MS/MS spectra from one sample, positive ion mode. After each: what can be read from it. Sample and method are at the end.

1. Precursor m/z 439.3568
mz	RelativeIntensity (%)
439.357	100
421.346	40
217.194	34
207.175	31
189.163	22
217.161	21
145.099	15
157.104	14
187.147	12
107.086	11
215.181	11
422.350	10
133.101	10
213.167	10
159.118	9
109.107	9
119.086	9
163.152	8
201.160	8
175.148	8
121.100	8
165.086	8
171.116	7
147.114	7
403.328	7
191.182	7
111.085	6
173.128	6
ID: Ion formula C30H47O2+; adduct and structure open. It comes off at 184 s.
Peak assignments: 107.086 C8H11+ | 119.086 C9H11+ | 145.099 C11H13+ | 159.118 C12H15+ | 171.116 C13H15+ | 175.148 C13H19+ | 187.147 C14H19+ | 189.163 C14H21+ | 207.175 C14H23O+ | 215.181 C16H23+ | 217.194 C16H25+ | 421.346 C30H45O+ | 439.357 C30H47O2+ precursor

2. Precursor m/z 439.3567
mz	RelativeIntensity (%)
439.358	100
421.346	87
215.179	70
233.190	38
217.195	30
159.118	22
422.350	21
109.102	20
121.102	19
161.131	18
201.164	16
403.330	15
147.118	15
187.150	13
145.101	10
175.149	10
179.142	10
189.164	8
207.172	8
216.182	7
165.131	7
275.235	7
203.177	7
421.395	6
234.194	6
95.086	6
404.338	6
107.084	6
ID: Ion formula C30H47O2+; adduct and structure open. It comes off at 213 s.
Peak assignments: 95.086 C7H11+ | 107.084 C8H11+ | 109.102 C8H13+ | 145.101 C11H13+ | 147.118 C11H15+ | 159.118 C12H15+ | 161.131 C12H17+ | 175.149 C13H19+ | 179.142 C12H19O+ | 189.164 C14H21+ | 201.164 C15H21+ | 203.177 C15H23+ | 207.172 C14H23O+ | 215.179 C16H23+ | 217.195 C16H25+ | 233.190 C16H25O+ | 275.235 C19H31O+ | 421.346 C30H45O+ | 439.358 C30H47O2+ precursor

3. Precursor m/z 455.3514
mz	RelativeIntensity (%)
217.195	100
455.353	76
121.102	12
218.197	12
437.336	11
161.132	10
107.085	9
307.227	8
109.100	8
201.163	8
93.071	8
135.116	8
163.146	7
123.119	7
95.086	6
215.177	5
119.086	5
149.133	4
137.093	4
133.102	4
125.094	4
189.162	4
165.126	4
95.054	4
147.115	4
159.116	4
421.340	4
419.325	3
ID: Ion formula C30H47O3+; adduct and structure open. It comes off at 214 s.
Peak assignments: 93.071 C7H9+ | 95.086 C7H11+ | 107.085 C8H11+ | 109.100 C8H13+ | 119.086 C9H11+ | 135.116 C10H15+ | 149.133 C11H17+ | 161.132 C12H17+ | 163.146 C12H19+ | 201.163 C15H21+ | 215.177 C16H23+ | 217.195 C16H25+ | 307.227 C19H31O3+ | 437.336 C30H45O2+ | 455.353 C30H47O3+ precursor

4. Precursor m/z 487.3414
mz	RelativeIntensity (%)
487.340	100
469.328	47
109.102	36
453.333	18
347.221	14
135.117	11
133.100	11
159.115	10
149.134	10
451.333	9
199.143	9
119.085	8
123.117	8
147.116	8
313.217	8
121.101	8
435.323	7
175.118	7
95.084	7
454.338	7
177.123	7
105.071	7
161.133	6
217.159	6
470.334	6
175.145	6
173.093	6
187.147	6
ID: Ion formula C30H47O5+; adduct and structure open. It comes off at 223 s.
Peak assignments: 95.084 C7H11+ | 105.071 C8H9+ | 109.102 C8H13+ | 119.085 C9H11+ | 123.117 C9H15+ | 135.117 C10H15+ | 147.116 C11H15+ | 159.115 C12H15+ | 161.133 C12H17+ | 187.147 C14H19+ | 217.159 C15H21O+ | 313.217 C21H29O2+ | 347.221 C21H31O4+ | 469.328 C30H45O4+ | 487.340 C30H47O5+ precursor

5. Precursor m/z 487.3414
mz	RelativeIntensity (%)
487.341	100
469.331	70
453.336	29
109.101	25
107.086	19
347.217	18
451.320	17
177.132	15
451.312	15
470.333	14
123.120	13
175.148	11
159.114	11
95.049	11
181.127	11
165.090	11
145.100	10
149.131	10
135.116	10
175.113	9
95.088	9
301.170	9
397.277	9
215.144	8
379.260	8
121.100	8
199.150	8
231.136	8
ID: Ion formula C30H47O5+; adduct and structure open. It comes off at 246 s.
Peak assignments: 95.049 C6H7O+ | 107.086 C8H11+ | 109.101 C8H13+ | 135.116 C10H15+ | 145.100 C11H13+ | 149.131 C11H17+ | 165.090 C10H13O2+ | 175.113 C12H15O+ | 175.148 C13H19+ | 215.144 C15H19O+ | 231.136 C15H19O2+ | 397.277 C26H37O3+ | 451.320 C30H43O3+ | 469.331 C30H45O4+ | 487.341 C30H47O5+ precursor

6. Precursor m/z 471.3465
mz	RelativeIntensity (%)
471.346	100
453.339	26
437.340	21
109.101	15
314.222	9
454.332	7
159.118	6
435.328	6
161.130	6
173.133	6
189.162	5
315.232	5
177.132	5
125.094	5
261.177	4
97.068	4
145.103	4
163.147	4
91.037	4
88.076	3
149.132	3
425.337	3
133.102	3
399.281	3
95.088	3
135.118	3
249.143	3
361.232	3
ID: Ion formula C30H47O4+; adduct and structure open. It comes off at 251 s.
Peak assignments: 91.037 C3H7O3+ | 109.101 C8H13+ | 125.094 C8H13O+ | 135.118 C10H15+ | 149.132 C11H17+ | 159.118 C12H15+ | 163.147 C12H19+ | 173.133 C13H17+ | 189.162 C14H21+ | 315.232 C21H31O2+ | 425.337 C29H45O2+ | 435.328 C30H43O2+ | 453.339 C30H45O3+ | 471.346 C30H47O4+ precursor

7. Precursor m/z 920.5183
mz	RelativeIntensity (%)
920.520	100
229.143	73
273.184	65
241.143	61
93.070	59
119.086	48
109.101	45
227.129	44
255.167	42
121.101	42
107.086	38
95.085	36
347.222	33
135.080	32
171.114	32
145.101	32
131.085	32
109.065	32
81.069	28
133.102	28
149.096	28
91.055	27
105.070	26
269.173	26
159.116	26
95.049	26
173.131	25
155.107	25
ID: No annotation. It comes off at 276 s.

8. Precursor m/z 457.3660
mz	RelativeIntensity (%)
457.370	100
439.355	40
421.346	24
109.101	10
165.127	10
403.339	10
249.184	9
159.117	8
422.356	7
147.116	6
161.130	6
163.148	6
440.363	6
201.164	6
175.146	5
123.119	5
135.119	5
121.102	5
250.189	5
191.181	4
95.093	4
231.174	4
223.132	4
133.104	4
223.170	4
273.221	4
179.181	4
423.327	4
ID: Ion formula C30H49O3+; adduct and structure open. It comes off at 288 s.
Peak assignments: 109.101 C8H13+ | 147.116 C11H15+ | 159.117 C12H15+ | 161.130 C12H17+ | 163.148 C12H19+ | 165.127 C11H17O+ | 175.146 C13H19+ | 179.181 C13H23+ | 201.164 C15H21+ | 223.132 C13H19O3+ | 223.170 C14H23O2+ | 231.174 C16H23O+ | 249.184 C16H25O2+ | 273.221 C19H29O+ | 403.339 C30H43+ | 421.346 C30H45O+ | 423.327 C29H43O2+ | 439.355 C30H47O2+ | 457.370 C30H49O3+ precursor

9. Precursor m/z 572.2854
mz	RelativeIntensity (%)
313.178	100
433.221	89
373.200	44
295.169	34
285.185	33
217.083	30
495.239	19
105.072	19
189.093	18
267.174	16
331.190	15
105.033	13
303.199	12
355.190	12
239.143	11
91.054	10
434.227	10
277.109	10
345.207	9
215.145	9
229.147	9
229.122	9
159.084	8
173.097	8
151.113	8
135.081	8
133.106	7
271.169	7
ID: Likely formula C31H38O9 ([M+NH4]+, ion C31H42NO9+). It comes off at 290 s.
Peak assignments: 91.054 C7H7+ | 105.033 C7H5O+ | 135.081 C9H11O+ | 151.113 C10H15O+ | 173.097 C12H13O+ | 189.093 C12H13O2+ | 215.145 C15H19O+ | 217.083 C13H13O3+ | 229.122 C15H17O2+ | 239.143 C17H19O+ | 267.174 C19H23O+ | 271.169 C18H23O2+ | 285.185 C19H25O2+ | 295.169 C20H23O2+ | 313.178 C20H25O3+ | 331.190 C20H27O4+ | 345.207 C21H29O4+ | 355.190 C22H27O4+ | 373.200 C22H29O5+ | 433.221 C24H33O7+ | 495.239 C29H35O7+

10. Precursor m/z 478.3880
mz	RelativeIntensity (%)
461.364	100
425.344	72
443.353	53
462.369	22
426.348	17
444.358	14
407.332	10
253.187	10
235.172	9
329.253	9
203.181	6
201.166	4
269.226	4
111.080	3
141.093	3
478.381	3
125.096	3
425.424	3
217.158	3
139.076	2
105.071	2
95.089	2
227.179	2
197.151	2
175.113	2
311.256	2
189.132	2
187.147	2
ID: Likely formula C29H48O4 ([M+NH4]+, ion C29H52NO4+). It comes off at 311 s.
Peak assignments: 203.181 C15H23+ | 235.172 C15H23O2+ | 407.332 C29H43O+ | 425.344 C29H45O2+ | 443.353 C29H47O3+ | 461.364 C29H49O4+

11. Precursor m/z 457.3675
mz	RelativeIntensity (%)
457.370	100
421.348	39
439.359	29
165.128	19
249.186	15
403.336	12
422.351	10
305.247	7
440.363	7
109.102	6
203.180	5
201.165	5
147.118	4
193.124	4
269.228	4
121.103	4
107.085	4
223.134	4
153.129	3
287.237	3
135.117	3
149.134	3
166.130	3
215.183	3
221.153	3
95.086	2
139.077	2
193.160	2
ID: Ion formula C30H49O3+; adduct and structure open. It comes off at 319 s.
Peak assignments: 95.086 C7H11+ | 107.085 C8H11+ | 109.102 C8H13+ | 135.117 C10H15+ | 139.077 C8H11O2+ | 147.118 C11H15+ | 153.129 C10H17O+ | 165.128 C11H17O+ | 193.124 C12H17O2+ | 193.160 C13H21O+ | 201.165 C15H21+ | 203.180 C15H23+ | 221.153 C14H21O2+ | 223.134 C13H19O3+ | 249.186 C16H25O2+ | 269.228 C20H29+ | 287.237 C20H31O+ | 305.247 C20H33O2+ | 403.336 C30H43+ | 421.348 C30H45O+ | 439.359 C30H47O2+ | 457.370 C30H49O3+ precursor

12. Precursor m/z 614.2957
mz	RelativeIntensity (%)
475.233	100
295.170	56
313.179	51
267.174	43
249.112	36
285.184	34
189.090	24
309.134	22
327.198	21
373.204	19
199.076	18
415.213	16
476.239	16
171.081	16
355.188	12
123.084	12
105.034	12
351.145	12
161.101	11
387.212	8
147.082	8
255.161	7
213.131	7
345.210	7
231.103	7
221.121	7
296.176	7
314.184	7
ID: Ion formula C33H44NO10+; adduct and structure open. It comes off at 348 s.
Peak assignments: 105.034 C7H5O+ | 147.082 C10H11O+ | 171.081 C12H11O+ | 189.090 C12H13O2+ | 199.076 C13H11O2+ | 231.103 C14H15O3+ | 249.112 C14H17O4+ | 255.161 C14H23O4+ | 267.174 C19H23O+ | 285.184 C19H25O2+ | 295.170 C20H23O2+ | 309.134 C16H21O6+ | 313.179 C20H25O3+ | 351.145 C18H23O7+ | 355.188 C22H27O4+ | 415.213 C24H31O6+ | 475.233 C26H35O8+

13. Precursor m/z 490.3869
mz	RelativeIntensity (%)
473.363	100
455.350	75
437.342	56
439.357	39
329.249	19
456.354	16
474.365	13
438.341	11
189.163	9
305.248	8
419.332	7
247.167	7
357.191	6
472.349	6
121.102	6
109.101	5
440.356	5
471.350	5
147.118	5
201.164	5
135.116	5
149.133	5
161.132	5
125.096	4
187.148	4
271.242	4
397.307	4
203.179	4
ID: Likely formula C30H48O4 ([M+NH4]+, ion C30H52NO4+). It comes off at 381 s.
Peak assignments: 109.101 C8H13+ | 125.096 C8H13O+ | 135.116 C10H15+ | 147.118 C11H15+ | 149.133 C11H17+ | 161.132 C12H17+ | 187.148 C14H19+ | 189.163 C14H21+ | 201.164 C15H21+ | 203.179 C15H23+ | 247.167 C16H23O2+ | 271.242 C20H31+ | 305.248 C20H33O2+ | 329.249 C22H33O2+ | 397.307 C27H41O2+ | 419.332 C30H43O+ | 437.342 C30H45O2+ | 440.356 C29H46NO2+ | 455.350 C30H47O3+ | 473.363 C30H49O4+

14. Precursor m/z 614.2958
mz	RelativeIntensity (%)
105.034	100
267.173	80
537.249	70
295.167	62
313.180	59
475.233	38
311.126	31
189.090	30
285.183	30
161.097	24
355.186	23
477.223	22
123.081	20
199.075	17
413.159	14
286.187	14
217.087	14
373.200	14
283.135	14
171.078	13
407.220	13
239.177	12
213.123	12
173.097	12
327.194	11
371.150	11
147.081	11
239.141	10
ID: Likely formula C33H40O10 ([M+NH4]+, ion C33H44NO10+). It comes off at 384 s.
Structure candidates for C33H40O10 [M+NH4]+, most likely first: CC(=O)OC1C(=O)C(C)(C)CC=C(C)C(=O)C2(OC(C)=O)CC(C)C(OC(=O)c3ccccc3)C2C=C(C)C1OC(C)=O 0.04 | CC(=O)OC1C2C(=O)C3(C)C(OC(C)=O)C4C(OC(=O)c5ccccc5)C(C)CC4(OC(C)=O)C(=O)C3(C)C2CC1(C)C 0.04 | CC(=O)OC1C(C)=CC(=O)C(OC(C)=O)C(C)(C)C=CC(C)C(=O)C2(OC(C)=O)CC(C)C(OC(=O)c3ccccc3)C12 0.04 | something else 0.88
Peak assignments: 105.034 C7H5O+ | 123.081 C8H11O+ | 147.081 C10H11O+ | 161.097 C11H13O+ | 171.078 C12H11O+ | 173.097 C12H13O+ | 189.090 C12H13O2+ | 199.075 C13H11O2+ | 217.087 C13H13O3+ | 239.141 C17H19O+ | 239.177 C18H23+ | 267.173 C19H23O+ | 285.183 C19H25O2+ | 295.167 C20H23O2+ | 311.126 C19H19O4+ | 313.180 C20H25O3+ | 327.194 C21H27O3+ | 355.186 C22H27O4+ | 371.150 C21H23O6+ | 373.200 C22H29O5+ | 407.220 C26H31O4+ | 413.159 C23H25O7+ | 475.233 C26H35O8+ | 477.223 C29H33O6+ | 537.249 C31H37O8+

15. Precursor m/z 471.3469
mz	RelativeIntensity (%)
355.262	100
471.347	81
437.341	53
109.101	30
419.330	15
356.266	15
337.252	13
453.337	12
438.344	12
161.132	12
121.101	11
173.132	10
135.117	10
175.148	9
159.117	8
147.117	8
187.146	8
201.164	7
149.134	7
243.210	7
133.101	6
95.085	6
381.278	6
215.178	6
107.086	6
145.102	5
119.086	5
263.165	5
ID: Ion formula C30H47O4+; adduct and structure open. It comes off at 389 s.
Peak assignments: 95.085 C7H11+ | 107.086 C8H11+ | 109.101 C8H13+ | 119.086 C9H11+ | 135.117 C10H15+ | 145.102 C11H13+ | 147.117 C11H15+ | 149.134 C11H17+ | 159.117 C12H15+ | 161.132 C12H17+ | 173.132 C13H17+ | 175.148 C13H19+ | 187.146 C14H19+ | 201.164 C15H21+ | 215.178 C16H23+ | 243.210 C18H27+ | 263.165 C16H23O3+ | 337.252 C24H33O+ | 355.262 C24H35O2+ | 381.278 C26H37O2+ | 453.337 C30H45O3+ | 471.347 C30H47O4+ precursor

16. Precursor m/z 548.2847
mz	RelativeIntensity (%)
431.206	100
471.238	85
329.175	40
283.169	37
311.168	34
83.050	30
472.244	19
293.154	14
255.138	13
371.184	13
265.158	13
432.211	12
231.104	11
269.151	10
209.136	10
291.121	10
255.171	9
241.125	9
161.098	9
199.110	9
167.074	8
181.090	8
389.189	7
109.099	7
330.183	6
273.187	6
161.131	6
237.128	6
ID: Likely formula C29H38O9 ([M+NH4]+, ion C29H42NO9+). It comes off at 437 s.
Structure candidates for C29H38O9 [M+NH4]+, most likely first: CC=C(C)C(=O)OC1C(OC(C)=O)C(C)=CC23OC2(CC(C)C3=O)C(=O)C(C)C(OC(C)=O)C2C1C2(C)C 0.14 | something else 0.86
Peak assignments: 83.050 C5H7O+ | 109.099 C8H13+ | 161.131 C12H17+ | 199.110 C14H15O+ | 209.136 C9H21O5+ | 237.128 C17H17O+ | 241.125 C9H21O7+ | 255.138 C17H19O2+ | 255.171 C18H23O+ | 265.158 C19H21O+ | 269.151 C18H21O2+ | 273.187 C18H25O2+ | 283.169 C19H23O2+ | 291.121 C16H19O5+ | 293.154 C20H21O2+ | 311.168 C13H27O8+ | 329.175 C20H25O4+ | 371.184 C22H27O5+ | 431.206 C24H31O7+ | 471.238 C27H35O7+

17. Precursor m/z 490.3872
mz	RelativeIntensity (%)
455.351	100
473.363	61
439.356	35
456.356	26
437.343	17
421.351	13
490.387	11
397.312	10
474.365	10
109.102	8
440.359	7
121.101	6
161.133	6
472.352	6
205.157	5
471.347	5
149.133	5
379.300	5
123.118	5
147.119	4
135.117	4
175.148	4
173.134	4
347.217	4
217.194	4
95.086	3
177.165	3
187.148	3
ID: Likely formula C30H48O4 ([M+NH4]+, ion C30H52NO4+). It comes off at 468 s.
Peak assignments: 109.102 C8H13+ | 123.118 C9H15+ | 135.117 C10H15+ | 149.133 C11H17+ | 161.133 C12H17+ | 205.157 C14H21O+ | 379.300 C27H39O+ | 397.312 C27H41O2+ | 437.343 C30H45O2+ | 455.351 C30H47O3+ | 473.363 C30H49O4+ | 490.387 C30H52NO4+ precursor

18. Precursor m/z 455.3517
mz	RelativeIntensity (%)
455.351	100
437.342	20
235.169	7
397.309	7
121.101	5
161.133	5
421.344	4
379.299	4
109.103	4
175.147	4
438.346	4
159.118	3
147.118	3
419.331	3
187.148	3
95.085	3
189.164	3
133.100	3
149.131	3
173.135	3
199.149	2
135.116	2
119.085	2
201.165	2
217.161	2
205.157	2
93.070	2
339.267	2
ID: Ion formula C30H47O3+; adduct and structure open. It comes off at 487 s.
Peak assignments: 93.070 C7H9+ | 95.085 C7H11+ | 119.085 C9H11+ | 135.116 C10H15+ | 147.118 C11H15+ | 149.131 C11H17+ | 159.118 C12H15+ | 161.133 C12H17+ | 175.147 C13H19+ | 187.148 C14H19+ | 189.164 C14H21+ | 199.149 C15H19+ | 201.165 C15H21+ | 205.157 C14H21O+ | 217.161 C15H21O+ | 235.169 C15H23O2+ | 339.267 C24H35O+ | 379.299 C27H39O+ | 397.309 C27H41O2+ | 419.331 C30H43O+ | 437.342 C30H45O2+ | 455.351 C30H47O3+ precursor

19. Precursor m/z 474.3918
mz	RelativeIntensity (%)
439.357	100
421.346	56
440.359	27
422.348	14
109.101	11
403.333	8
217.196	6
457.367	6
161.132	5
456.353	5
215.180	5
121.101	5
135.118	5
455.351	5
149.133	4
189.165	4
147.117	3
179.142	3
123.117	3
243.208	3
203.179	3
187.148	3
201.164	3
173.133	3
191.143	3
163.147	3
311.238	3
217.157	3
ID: Likely formula C30H48O3 ([M+NH4]+, ion C30H52NO3+). It comes off at 492 s.
Peak assignments: 109.101 C8H13+ | 135.118 C10H15+ | 161.132 C12H17+ | 215.180 C16H23+ | 217.196 C16H25+ | 403.333 C30H43+ | 421.346 C30H45O+ | 439.357 C30H47O2+ | 457.367 C30H49O3+

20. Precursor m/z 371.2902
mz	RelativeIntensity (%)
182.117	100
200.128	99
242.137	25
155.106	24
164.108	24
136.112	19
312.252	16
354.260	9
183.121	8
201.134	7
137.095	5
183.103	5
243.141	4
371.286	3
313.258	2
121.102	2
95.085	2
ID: Ion formula C20H39N2O4+; adduct and structure open. Class: Fatty Acyls. It comes off at 525 s.
Peak assignments: 136.112 C9H14N+ | 137.095 C9H13O+ | 155.106 C9H15O2+ | 164.108 C10H14NO+ | 182.117 C10H16NO2+ | 183.103 C10H15O3+ | 200.128 C10H18NO3+ | 242.137 C12H20NO4+ | 312.252 C18H34NO3+ | 354.260 C20H36NO4+ | 371.286 C20H39N2O4+ precursor

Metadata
Sample origin: Euphorbia cyparissias
Acquired on: Maxis II q-TOF
Preparation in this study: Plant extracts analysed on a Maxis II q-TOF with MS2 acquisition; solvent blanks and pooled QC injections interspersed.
Study: Various plant parts
Keywords: Euphorbia, LC-MS
